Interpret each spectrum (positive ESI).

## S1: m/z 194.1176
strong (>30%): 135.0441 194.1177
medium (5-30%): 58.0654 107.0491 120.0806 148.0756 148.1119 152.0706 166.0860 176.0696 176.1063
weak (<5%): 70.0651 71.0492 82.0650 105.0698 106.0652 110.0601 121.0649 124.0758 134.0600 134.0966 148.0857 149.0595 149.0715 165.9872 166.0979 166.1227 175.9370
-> Ion formula C11H16NO2+; adduct and structure open. (p = 0.99). Retention 1.6 min.
Peaks: 194.1177 precursor; 176.1063 C11H14NO+ (H2O lost); 166.1227 C10H16NO+ (CO lost); 166.0860 C9H12NO2+ (C2H4 lost); 152.0706 C8H10NO2+ (C3H6 lost); 149.0595 C9H9O2+ (C2H7N lost); 148.1119 C10H14N+ (CH2O2 lost); 148.0756 C9H10NO+ (C2H6O lost); 135.0441 C8H7O2+ (C3H9N lost); 134.0600 C8H8NO+ (C3H8O lost); 124.0758 C7H10NO+ (C4H6O lost); 121.0649 C8H9O+ (C3H7NO lost); 120.0806 C8H10N+ (C3H6O2 lost); 110.0601 C6H8NO+ (C5H8O lost); 107.0491 C7H7O+ (C4H9NO lost); 106.0652 C7H8N+ (C4H8O2 lost); 105.0698 C8H9+ (C3H7NO2 lost); 82.0650 C5H8N+ (C6H8O2 lost); 70.0651 C4H8N+ (C7H8O2 lost); 58.0654 C3H8N+ (C8H8O2 lost)

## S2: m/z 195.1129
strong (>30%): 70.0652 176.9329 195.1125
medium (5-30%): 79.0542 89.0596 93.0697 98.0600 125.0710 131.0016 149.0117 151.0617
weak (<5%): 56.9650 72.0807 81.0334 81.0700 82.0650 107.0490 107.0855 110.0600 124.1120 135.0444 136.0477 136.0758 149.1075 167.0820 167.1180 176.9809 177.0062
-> Ion formula C10H15N2O2+; adduct and structure open. (p = 0.95). Retention 1.6 min.
Chance of each structure for C10H14N2O2 [M+H]+: O=C1C2CCCN2C(=O)C2CCCN12: 0.38; 6-(3-methyl-5-oxo-2H-pyrrol-1-yl)piperidin-2-one, CC1=CC(=O)N(C2CCCC(=O)N2)C1: 0.03; none of these: 0.59
Peaks: 195.1125 precursor; 167.1180 C9H15N2O+ (CO lost); 167.0820 C8H11N2O2+ (C2H4 lost); 149.1075 C9H13N2+ (CH2O2 lost); 136.0758 C8H10NO+ (C2H5NO lost); 135.0444 C8H7O2+ (C2H8N2 lost); 125.0710 C6H9N2O+ (C4H6O lost); 124.1120 C8H14N+ (C2HNO2 lost); 110.0600 C6H8NO+ (C4H7NO lost); 107.0855 C8H11+ (C2H4N2O2 lost); 107.0490 C7H7O+ (C3H8N2O lost); 98.0600 C5H8NO+ (C5H7NO lost); 93.0697 C7H9+ (C3H6N2O2 lost); 82.0650 C5H8N+ (C5H7NO2 lost); 81.0700 C6H9+ (C4H6N2O2 lost); 81.0334 C5H5O+ (C5H10N2O lost); 79.0542 C6H7+ (C4H8N2O2 lost); 72.0807 C4H10N+ (C6H5NO2 lost); 70.0652 C4H8N+ (C6H7NO2 lost)

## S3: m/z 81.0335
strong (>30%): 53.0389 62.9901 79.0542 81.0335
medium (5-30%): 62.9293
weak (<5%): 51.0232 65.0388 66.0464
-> Ion formula C5H5O+; adduct and structure open. (p = 0.97). Retention 1.6 min.
Peaks: 81.0335 precursor; 53.0389 C4H5+ (CO lost); 51.0232 C4H3+ (CH2O lost)

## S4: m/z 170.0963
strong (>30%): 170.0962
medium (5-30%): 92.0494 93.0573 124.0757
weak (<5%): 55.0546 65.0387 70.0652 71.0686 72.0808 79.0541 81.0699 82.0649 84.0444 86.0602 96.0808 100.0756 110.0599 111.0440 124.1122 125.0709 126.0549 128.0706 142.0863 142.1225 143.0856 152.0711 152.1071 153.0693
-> Ion formula C12H12N+; adduct and structure open. (p = 1.00). Retention 1.6 min.
Peaks: 170.0962 precursor; 153.0693 C12H9+ (NH3 lost); 93.0573 C6H7N+•; 92.0494 C6H6N+ (C6H6 lost); 82.0649 C5H8N+ (C7H4 lost); 81.0699 C6H9+ (C6H3N lost); 70.0652 C4H8N+ (C8H4 lost); 65.0387 C5H5+ (C7H7N lost)

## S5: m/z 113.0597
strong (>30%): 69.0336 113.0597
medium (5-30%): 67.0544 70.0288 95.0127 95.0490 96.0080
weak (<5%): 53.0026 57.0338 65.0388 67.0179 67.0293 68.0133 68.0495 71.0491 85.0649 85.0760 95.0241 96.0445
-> Ion formula C6H9O2+; adduct and structure open. (p = 1.00). Retention 1.6 min.
Chance of each structure for C6H10O3 [M+H-H2O]+: (Hydroxyethyl)methacrylate, C=C(C)C(=O)OCCO: 0.14; none of these: 0.86
Peaks: 113.0597 precursor; 95.0490 C6H7O+ (H2O lost); 69.0336 C4H5O+ (C2H4O lost); 67.0544 C5H7+ (CH2O2 lost); 57.0338 C3H5O+ (C3H4O lost); 53.0026 C3HO+ (C3H8O lost)

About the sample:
MS platform: Q Exactive
Method: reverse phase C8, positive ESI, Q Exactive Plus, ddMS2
Run type: blank
Study: Mice GIMap Large-Intestine Positive
